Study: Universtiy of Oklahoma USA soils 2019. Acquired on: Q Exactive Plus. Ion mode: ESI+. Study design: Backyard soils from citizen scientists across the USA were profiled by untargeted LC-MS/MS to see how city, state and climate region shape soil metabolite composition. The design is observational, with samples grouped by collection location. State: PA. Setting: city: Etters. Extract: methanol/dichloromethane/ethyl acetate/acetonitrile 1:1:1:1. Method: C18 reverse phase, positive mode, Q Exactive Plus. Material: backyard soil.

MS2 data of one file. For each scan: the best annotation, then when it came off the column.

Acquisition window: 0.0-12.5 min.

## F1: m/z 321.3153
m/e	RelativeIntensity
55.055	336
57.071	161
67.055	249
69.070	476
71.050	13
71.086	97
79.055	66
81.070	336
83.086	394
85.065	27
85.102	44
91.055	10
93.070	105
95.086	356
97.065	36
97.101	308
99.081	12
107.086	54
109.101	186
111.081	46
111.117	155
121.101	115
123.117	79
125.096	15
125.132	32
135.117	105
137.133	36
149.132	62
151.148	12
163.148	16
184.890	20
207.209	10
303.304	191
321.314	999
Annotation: Ion formula C22H41O+; adduct and structure open. tR 9.1 min.

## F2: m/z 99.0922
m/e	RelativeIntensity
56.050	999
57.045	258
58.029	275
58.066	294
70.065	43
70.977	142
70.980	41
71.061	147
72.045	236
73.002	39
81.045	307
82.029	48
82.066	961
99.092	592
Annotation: Ion formula C5H11N2+; adduct and structure open. tR 9.2 min.

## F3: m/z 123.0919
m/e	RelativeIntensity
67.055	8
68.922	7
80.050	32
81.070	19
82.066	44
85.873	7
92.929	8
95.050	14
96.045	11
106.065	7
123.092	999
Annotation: Ion formula C7H11N2+; adduct and structure open. tR 8.9 min.

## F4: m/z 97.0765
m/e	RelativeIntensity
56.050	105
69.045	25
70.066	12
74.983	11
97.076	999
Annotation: Ion formula C5H9N2+; adduct and structure open. tR 8.4 min.

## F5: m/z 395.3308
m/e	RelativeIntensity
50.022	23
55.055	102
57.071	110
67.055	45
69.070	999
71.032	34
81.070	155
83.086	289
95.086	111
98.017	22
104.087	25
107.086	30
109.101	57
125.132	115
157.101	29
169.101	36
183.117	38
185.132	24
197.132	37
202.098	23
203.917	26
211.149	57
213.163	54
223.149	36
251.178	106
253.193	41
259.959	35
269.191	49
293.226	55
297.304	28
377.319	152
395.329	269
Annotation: Ion formula C28H43O+; adduct and structure open. tR 8.7 min.

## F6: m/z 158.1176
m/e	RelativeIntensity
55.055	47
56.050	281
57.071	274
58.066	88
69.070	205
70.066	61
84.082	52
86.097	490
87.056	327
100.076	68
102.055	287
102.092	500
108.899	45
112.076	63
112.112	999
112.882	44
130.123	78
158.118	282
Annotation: Ion C8H16NO2+, likely [M+H]+ of C8H15NO2; structure open. tR 9.1 min.

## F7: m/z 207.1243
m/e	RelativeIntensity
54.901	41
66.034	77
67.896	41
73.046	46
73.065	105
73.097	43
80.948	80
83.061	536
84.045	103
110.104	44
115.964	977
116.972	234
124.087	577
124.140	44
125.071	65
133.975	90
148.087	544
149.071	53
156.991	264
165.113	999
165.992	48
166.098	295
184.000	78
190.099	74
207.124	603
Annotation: Ion formula C10H15N4O+; adduct and structure open. tR 9.2 min.

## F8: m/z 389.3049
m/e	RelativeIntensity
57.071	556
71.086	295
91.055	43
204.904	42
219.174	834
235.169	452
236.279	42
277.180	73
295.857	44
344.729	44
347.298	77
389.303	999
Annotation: Ion formula C25H41O3+; adduct and structure open. tR 8.4 min.

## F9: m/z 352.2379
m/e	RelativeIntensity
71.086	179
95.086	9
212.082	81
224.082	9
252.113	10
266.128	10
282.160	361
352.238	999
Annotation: C22H29N3O, [M+H]+, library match (level 2). SMILES CCC(C)(C)c1cc(-n2nc3ccccc3n2)c(O)c(C(C)(C)CC)c1. tR 9.5 min.

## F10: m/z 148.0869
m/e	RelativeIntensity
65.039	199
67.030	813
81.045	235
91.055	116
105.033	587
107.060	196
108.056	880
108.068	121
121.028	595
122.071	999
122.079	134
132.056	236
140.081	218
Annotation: Tentative composition C8H10N3+. tR 9.4 min.

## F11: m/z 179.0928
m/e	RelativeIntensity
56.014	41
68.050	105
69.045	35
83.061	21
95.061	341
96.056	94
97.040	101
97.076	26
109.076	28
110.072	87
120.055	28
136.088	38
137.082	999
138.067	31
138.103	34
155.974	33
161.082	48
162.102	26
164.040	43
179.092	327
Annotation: Ion formula C8H11N4O+; adduct and structure open. tR 9.5 min.

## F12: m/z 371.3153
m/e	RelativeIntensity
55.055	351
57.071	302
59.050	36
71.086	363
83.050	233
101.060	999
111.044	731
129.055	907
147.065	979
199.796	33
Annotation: Di(2-ethylhexyl) adipate, C22H42O4, [M+H]+, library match (level 2). SMILES CCCCC(CC)COC(=O)CCCCC(=O)OCC(CC)CCCC. tR 9.1 min.

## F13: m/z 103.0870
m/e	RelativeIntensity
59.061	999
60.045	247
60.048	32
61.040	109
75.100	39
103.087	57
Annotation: Ion C4H11N2O+, likely [M+H]+ of C4H10N2O; structure open. tR 9.4 min.
Ranked candidates for C4H10N2O [M+H]+: 2,5-dimethyl-1,3,4-oxadiazolidine, CC1NNC(C)O1 9% | 3,5-dimethyl-1,2,4-oxadiazolidine, CC1NOC(C)N1 3% | something else 88%

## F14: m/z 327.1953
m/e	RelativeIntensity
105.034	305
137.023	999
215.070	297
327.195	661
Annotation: Putatively Octabenzone (C21H26O3, [M+H]+): CCCCCCCCOc1ccc(C(=O)c2ccccc2)c(O)c1. tR 8.6 min.

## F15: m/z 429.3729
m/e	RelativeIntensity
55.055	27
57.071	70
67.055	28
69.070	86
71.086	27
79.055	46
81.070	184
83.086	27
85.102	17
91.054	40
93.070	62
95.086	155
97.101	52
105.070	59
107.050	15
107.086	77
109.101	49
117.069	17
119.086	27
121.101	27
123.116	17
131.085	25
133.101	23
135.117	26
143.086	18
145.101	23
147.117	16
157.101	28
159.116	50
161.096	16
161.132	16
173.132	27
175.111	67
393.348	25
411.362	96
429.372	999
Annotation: Ion C29H49O2+, likely [M+H]+ of C29H48O2; structure open. Class: Steroids and steroid derivatives. tR 9.3 min.
Ranked candidates for C29H48O2 [M+H]+: CCC(CCC(C)C1CCC2C3C(=O)C=C4CC(O)CCC4(C)C3CCC12C)C(C)C 46% | Stigmastane-3,6-dione, CCC(CCC(C)C1CCC2C3CC(=O)C4CC(=O)CCC4(C)C3CCC12C)C(C)C 8% | CCC(CCC(C)C1CCC2C3C(C=O)=C4CC(O)CCC4(C)C3CCC12C)C(C)C 4% | CCC(CCC(C)C1CCC2C3C(=O)C(=O)C4CCCCC4(C)C3CCC12C)C(C)C 3% | something else 39%

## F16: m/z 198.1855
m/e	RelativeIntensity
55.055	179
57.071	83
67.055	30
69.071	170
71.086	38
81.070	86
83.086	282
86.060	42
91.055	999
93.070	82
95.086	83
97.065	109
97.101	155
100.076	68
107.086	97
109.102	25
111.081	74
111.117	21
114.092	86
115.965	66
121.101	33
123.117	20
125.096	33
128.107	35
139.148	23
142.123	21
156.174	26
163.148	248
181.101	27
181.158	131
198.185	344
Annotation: Ion formula C12H24NO+; adduct and structure open. tR 8.4 min.
Ranked candidates for C12H25NO2 [M+H-H2O]+: 3-hydroxydodecanamide, CCCCCCCCCC(O)CC(N)=O 7% | CCCCCCC(O)CCCCC(N)=O (in silico) 3% | something else 90%

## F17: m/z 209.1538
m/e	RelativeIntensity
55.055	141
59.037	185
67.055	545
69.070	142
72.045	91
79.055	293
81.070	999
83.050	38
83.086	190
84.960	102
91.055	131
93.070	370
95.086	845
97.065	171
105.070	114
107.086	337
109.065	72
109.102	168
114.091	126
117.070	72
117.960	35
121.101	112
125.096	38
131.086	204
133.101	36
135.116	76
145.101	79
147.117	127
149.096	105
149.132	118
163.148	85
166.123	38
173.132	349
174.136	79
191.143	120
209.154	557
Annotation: Ion formula C13H21O2+; adduct and structure open. tR 8.4 min.
